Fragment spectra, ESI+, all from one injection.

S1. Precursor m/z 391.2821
<373.2738, 9> (C24H37O3+ (loss of H2O)); <355.2650, 60> (C24H35O2+ (loss of 2 H2O)); <337.2516, 22> (C24H33O+ (loss of 3 H2O)); <327.2710, 8>;
<319.2427, 11> (C24H31+ (loss of H8O4)); <309.2584, 100> (C23H33+ (loss of CH6O4)); <293.2257, 3> (C22H29+ (loss of C2H10O4)); <265.1945, 3>;
<259.1688, 4> (C17H23O2+); <247.1694, 6> (C16H23O2+); <245.1510, 4> (C16H21O2+); <241.1903, 2>;
<227.1799, 4> (C17H23+); <227.1401, 3>; <215.1794, 9> (C16H23+); <213.1647, 5> (C16H21+);
<203.1763, 2>; <201.1627, 7> (C15H21+); <199.1480, 3> (C15H19+); <193.1210, 3> (C12H17O2+);
<161.1318, 3> (C12H17+); <159.1181, 3>; <149.1295, 5>; <149.0212, 11> (C8H5O3+);
<147.1125, 3>; <145.1005, 14> (C11H13+); <119.0832, 2> (C9H11+); <109.0996, 3> (C8H13+)
Result: Neutral formula C24H38O4 ([M+H]+); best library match 12-Ketolithocholic acid, SMILES CC(CCC(=O)O)C1CCC2C3CCC4CC(O)CCC4(C)C3CC(=O)C12C. A positional isomer or stereoisomer could give the same spectrum. Compound class: Lipids and lipid-like molecules / Steroids and steroid derivatives. RT = 1.9 min

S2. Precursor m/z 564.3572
<564.3609, 17> (precursor); <547.3798, 4>; <547.3349, 100> (C24H51O13+ (loss of NH3)); <503.3097, 6>;
<485.3018, 3>; <459.2993, 4>; <415.2579, 4>; <353.2311, 2>;
<327.2039, 5>; <309.1897, 10> (C14H29O7+); <265.1652, 5>; <221.1393, 25>;
<177.1124, 64> (C8H17O4+); <175.0966, 5> (C8H15O4+); <135.1046, 2>; <133.0845, 83> (C6H13O3+);
<131.0720, 8>; <89.0590, 60> (C4H9O2+); <87.0423, 4> (C4H7O2+); <45.0327, 6> (C2H5O+)
Result: Composition C24H54NO13+; not identified further. Likely class: Organooxygen compounds. (p = 1.00). RT = 2.0 min

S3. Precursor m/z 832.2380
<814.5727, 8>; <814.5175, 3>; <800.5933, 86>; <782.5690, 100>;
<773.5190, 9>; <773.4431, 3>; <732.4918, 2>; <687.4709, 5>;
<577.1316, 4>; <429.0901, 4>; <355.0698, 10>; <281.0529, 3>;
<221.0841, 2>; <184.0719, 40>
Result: No confident match or formula. RT = 2.0 min

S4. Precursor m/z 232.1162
<232.1164, 36> (precursor); <214.1047, 100> (C10H16NO4+ (loss of H2O)); <196.0958, 10> (C10H14NO3+ (loss of 2 H2O)); <155.0637, 9>;
<154.0844, 14> (C8H12NO2+ (loss of C2H6O3)); <142.0837, 6> (C7H12NO2+ (loss of C3H6O3)); <133.1007, 4>; <130.0704, 11>;
<114.0911, 16> (C6H12NO+); <114.0506, 3>; <112.0753, 18> (C6H10NO+); <98.0948, 7> (C6H12N+);
<94.0659, 6> (C6H8N+); <85.0242, 7>; <84.0770, 3>; <71.0464, 13>;
<70.0641, 25> (C4H8N+); <44.0474, 3>
Result: Best ion formula, uncertain: C10H18NO5+. (p = 0.86). RT = 2.0 min

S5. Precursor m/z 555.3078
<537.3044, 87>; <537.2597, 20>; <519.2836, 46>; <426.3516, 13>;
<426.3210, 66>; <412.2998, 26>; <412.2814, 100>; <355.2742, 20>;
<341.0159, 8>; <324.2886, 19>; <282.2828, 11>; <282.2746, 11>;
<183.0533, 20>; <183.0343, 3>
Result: Unassigned. RT = 2.0 min

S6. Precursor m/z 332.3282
<332.3307, 100> (precursor); <305.0977, 19>; <278.2254, 16>; <270.1539, 7>;
<240.2699, 82> (C16H34N+ (loss of C7H8)); <207.0393, 9>; <141.0332, 3>; <139.1110, 8>;
<132.0867, 12>; <122.1001, 17>; <119.0855, 5> (C9H11+); <114.1024, 16>;
<105.0549, 9>; <95.0835, 6> (C7H11+); <95.0609, 10>; <93.0722, 6>;
<91.0530, 68> (C7H7+); <86.1037, 12>; <81.0673, 11>; <71.0849, 4> (C5H11+);
<70.0642, 14> (C4H8N+); <58.0633, 9> (C3H8N+)
Result: Benzyl-dimethyl-tetradecylammonium, CCCCCCCCCCCCCC[N+](C)(C)Cc1ccccc1 or a close isomer (C23H42N, [M]+). Likely class: Benzene and substituted derivatives. (p = 0.92). RT = 2.0 min.
Chance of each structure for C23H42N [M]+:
- 0.33 Benzyl-dimethyl-tetradecylammonium, CCCCCCCCCCCCCC[N+](C)(C)Cc1ccccc1
- 0.67 something else

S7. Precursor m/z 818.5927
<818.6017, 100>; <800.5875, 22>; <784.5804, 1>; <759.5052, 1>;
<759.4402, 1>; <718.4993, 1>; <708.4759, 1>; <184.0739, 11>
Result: No confident match or formula. RT = 2.0 min

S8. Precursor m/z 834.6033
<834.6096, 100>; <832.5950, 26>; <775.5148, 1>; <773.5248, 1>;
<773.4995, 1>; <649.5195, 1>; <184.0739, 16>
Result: Not annotated. RT = 2.1 min

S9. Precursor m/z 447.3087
<429.3015, 23> (C27H41O4+ (loss of H2O)); <411.2888, 86> (C27H39O3+ (loss of 2 H2O)); <393.2751, 100> (C27H37O2+ (loss of 3 H2O)); <383.3040, 7>;
<375.2681, 14> (C27H35O+ (loss of H8O4)); <365.2879, 25>; <357.2811, 18>; <285.2641, 6>;
<273.2216, 42> (C19H29O+); <267.1760, 23>; <255.2107, 25> (C19H27+); <249.1652, 8> (C12H25O5+);
<239.1727, 7>; <230.2488, 35>; <215.1430, 7> (C15H19O+); <213.0735, 7> (C10H13O5+);
<199.1468, 7> (C15H19+); <187.1456, 7> (C14H19+); <175.1085, 14>; <159.1170, 7> (C12H15+);
<151.1516, 6>; <149.0219, 37> (C8H5O3+); <146.0770, 7>; <145.1015, 9> (C11H13+);
<85.1007, 20> (C6H13+); <71.0847, 27> (C5H11+); <57.0693, 17> (C4H9+); <43.0526, 8> (C3H7+)
Result: Composition C27H43O5+; not identified further. (p = 0.97). RT = 2.2 min.
Chance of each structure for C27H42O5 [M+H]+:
- 0.10 hyousterone A, CC(CCCC(C)(C)O)C1CCC2(O)C3=CC(=O)C4=CC(O)C(O)CC4(C)C3CCC12C
- 0.90 something else

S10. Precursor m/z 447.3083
<430.4254, 53>; <429.3012, 7> (C27H41O4+ (loss of H2O)); <412.3070, 7>; <411.2879, 97> (C27H39O3+ (loss of 2 H2O));
<396.2892, 9>; <393.2791, 100> (C27H37O2+ (loss of 3 H2O)); <375.2728, 16>; <365.2864, 23>;
<295.2111, 8>; <295.1989, 12>; <281.1892, 8>; <273.2228, 27> (C19H29O+);
<269.1897, 12> (C19H25O+); <268.1845, 10>; <267.1816, 36>; <255.2103, 27> (C19H27+);
<255.1744, 9> (C18H23O+); <241.1928, 11> (C18H25+); <241.1606, 7>; <230.2516, 7>;
<213.1218, 10>; <183.1199, 8>; <149.0206, 47> (C8H5O3+); <145.1006, 11> (C11H13+);
<141.1683, 8>; <85.1007, 42> (C6H13+); <71.0857, 23> (C5H11+); <57.0689, 13> (C4H9+)
Result: Composition C27H43O5+; not identified further. (p = 0.95). RT = 2.3 min

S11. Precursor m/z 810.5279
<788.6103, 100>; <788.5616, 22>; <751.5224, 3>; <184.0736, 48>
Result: No confident match or formula. RT = 2.3 min

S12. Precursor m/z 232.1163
<232.1158, 23> (precursor); <214.2457, 8>; <214.1080, 43> (C10H16NO4+ (loss of H2O)); <154.0878, 6>;
<145.0497, 4>; <142.0937, 5>; <142.0838, 7> (C7H12NO2+ (loss of C3H6O3)); <133.1034, 4>;
<127.1130, 7>; <122.0627, 3>; <112.0846, 2>; <112.0762, 9> (C6H10NO+);
<109.1010, 9> (C8H13+); <95.0622, 5>; <84.0792, 9> (C5H10N+); <84.0399, 2>;
<83.0599, 3>; <71.0483, 7> (C4H7O+); <70.0643, 100> (C4H8N+); <63.0625, 4>;
<58.0727, 4>; <45.0514, 5>; <44.0534, 2>; <43.0541, 2>
Result: Composition C10H18NO5+; not identified further. (p = 1.00). RT = 2.3 min

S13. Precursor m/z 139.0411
<137.1081, 16>; <121.0323, 55> (C4H9O2S+ (loss of H2O)); <94.0642, 13>; <94.0416, 31>;
<84.0836, 4>; <77.0031, 12>; <74.9884, 4>; <69.0329, 7> (C4H5O+ (loss of H6O2S));
<65.0060, 82> (CH5OS+ (loss of C3H6O2)); <63.9974, 11>; <62.9901, 100> (CH3OS+ (loss of C3H8O2)); <61.0127, 19>;
<61.0088, 4>; <58.9957, 38> (C2H3S+ (loss of C2H8O3)); <57.0337, 94> (C3H5O+ (loss of CH6O2S)); <48.9713, 13>;
<46.9949, 49> (CH3S+ (loss of C3H8O3)); <45.0335, 48> (C2H5O+ (loss of C2H6O2S)); <44.9814, 3>; <41.0396, 12> (C3H5+ (loss of CH6O3S))
Result: C4H11O3S+; most likely C4H10O3S as [M+H]+. No structure assigned. (p = 0.95). RT = 2.4 min.
Chance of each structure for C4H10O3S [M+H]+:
- 0.08 3-methylsulfinylpropane-1,2-diol, CS(=O)CC(O)CO (in silico)
- 0.05 CC(O)C(O)[S+](C)[O-] (in silico)
- 0.87 something else

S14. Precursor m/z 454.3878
<454.3940, 100>; <452.3791, 13>; <419.3148, 3>; <413.2802, 2>;
<413.2537, 2>; <395.3106, 6> (C24H43O4+ (loss of C3H9N)); <390.2980, 1>; <311.2282, 1>;
<297.1980, 3>; <293.2813, 3> (C20H37O+); <275.2750, 2>; <273.2624, 1>;
<269.1752, 1> (C15H25O4+); <255.1626, 1>; <255.1469, 2>; <144.1061, 1>;
<135.1125, 1>; <86.0597, 1>; <85.0272, 28> (C4H5O2+); <60.0800, 2> (C3H10N+)
Result: Fragments are those of a acylcarnitine. Mass fits CAR 20:1, C27H51NO4, as [M+H]+. RT = 2.4 min

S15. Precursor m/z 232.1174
<232.1185, 25> (precursor); <214.1076, 58> (C10H16NO4+ (loss of H2O)); <187.0673, 3>; <186.0895, 4>;
<158.0587, 8>; <154.0826, 4>; <142.0872, 9> (C7H12NO2+ (loss of C3H6O3)); <133.0634, 3>;
<127.1085, 13>; <112.0764, 9> (C6H10NO+); <109.1009, 19> (C8H13+); <103.0373, 3>;
<96.0763, 4>; <85.0282, 8> (C4H5O2+); <84.0800, 9> (C5H10N+); <71.0503, 5> (C4H7O+);
<70.0649, 100> (C4H8N+); <61.0278, 2>; <44.0501, 2>
Result: Composition C10H18NO5+; not identified further. (p = 1.00). RT = 2.4 min

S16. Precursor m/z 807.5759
<807.5816, 46>; <785.6008, 9>; <415.2852, 100> (C26H39O4+); <410.3268, 10>;
<375.2914, 7> (C24H39O3+); <357.2814, 13>; <184.0746, 4>
Result: Composition C48H80NaO8+; not identified further. Likely class: Steroids and steroid derivatives. (p = 0.94). RT = 2.4 min

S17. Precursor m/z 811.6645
<811.6599, 82> (precursor); <797.7543, 3>; <797.6461, 6> (C46H90N2O6P+ (loss of CH2)); <797.5751, 10>;
<797.5255, 11>; <797.4836, 3>; <797.4577, 5>; <793.6407, 3>;
<752.5441, 4>; <656.5957, 3>; <417.2874, 4>; <405.1698, 27>;
<185.0779, 3>; <184.0722, 100> (C5H15NO4P+)
Result: SM 42:3;O2, C47H91N2O6P, [M+H]+; sphingomyelin by its class-specific fragments. Sum composition; the individual chains are not resolved. RT = 2.4 min

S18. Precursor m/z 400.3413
<400.3447, 100>; <341.2696, 22> (C20H37O4+ (loss of C3H9N)); <239.2379, 4> (C16H31O+); <144.1010, 2>;
<85.0276, 80> (C4H5O2+); <60.0798, 6> (C3H10N+)
Result: Composition C23H46NO4+; not identified further. Likely class: Fatty Acyls. (p = 1.00). RT = 2.5 min

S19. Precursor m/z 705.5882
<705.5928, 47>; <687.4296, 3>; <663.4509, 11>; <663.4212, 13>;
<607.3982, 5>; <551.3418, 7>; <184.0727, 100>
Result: Fragments are those of a sphingomyelin. Mass fits SM 34:0;O2, C39H81N2O6P, as [M+H]+. RT = 2.5 min

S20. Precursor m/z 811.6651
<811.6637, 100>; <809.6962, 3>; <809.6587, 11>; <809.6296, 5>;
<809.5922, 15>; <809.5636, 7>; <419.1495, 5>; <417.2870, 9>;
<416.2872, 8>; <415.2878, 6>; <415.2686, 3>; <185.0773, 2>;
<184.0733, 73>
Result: Level 3: SM 42:3;O2 | C47H91N2O6P | [M+H]+. RT = 2.5 min

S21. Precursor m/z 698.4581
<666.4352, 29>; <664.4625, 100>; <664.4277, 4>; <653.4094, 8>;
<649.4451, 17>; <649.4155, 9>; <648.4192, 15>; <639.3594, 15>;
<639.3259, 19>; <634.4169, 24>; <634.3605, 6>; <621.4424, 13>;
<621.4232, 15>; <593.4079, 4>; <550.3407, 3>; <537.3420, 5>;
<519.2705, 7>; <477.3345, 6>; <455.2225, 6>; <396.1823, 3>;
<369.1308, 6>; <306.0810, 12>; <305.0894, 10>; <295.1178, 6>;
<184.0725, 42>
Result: Unknown. RT = 2.5 min

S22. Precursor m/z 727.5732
<727.5796, 100>; <668.5090, 30>; <550.3649, 6>; <550.3511, 13>;
<544.3682, 5> (C29H55NO6P+); <335.0601, 3>; <185.0753, 3>; <184.0717, 78> (C5H15NO4P+);
<86.0948, 3> (C5H12N+)
Result: [M+H]+ of SM 36:3;O2, C41H79N2O6P (rule-based lipid annotation). RT = 2.5 min

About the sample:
Preparation in this study: UPLC-QTOF-MS of vinegar, positive mode.
Study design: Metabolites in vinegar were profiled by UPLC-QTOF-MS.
Sample: run type: pooled QC; method: positive mode UPLC-QTOF
Study: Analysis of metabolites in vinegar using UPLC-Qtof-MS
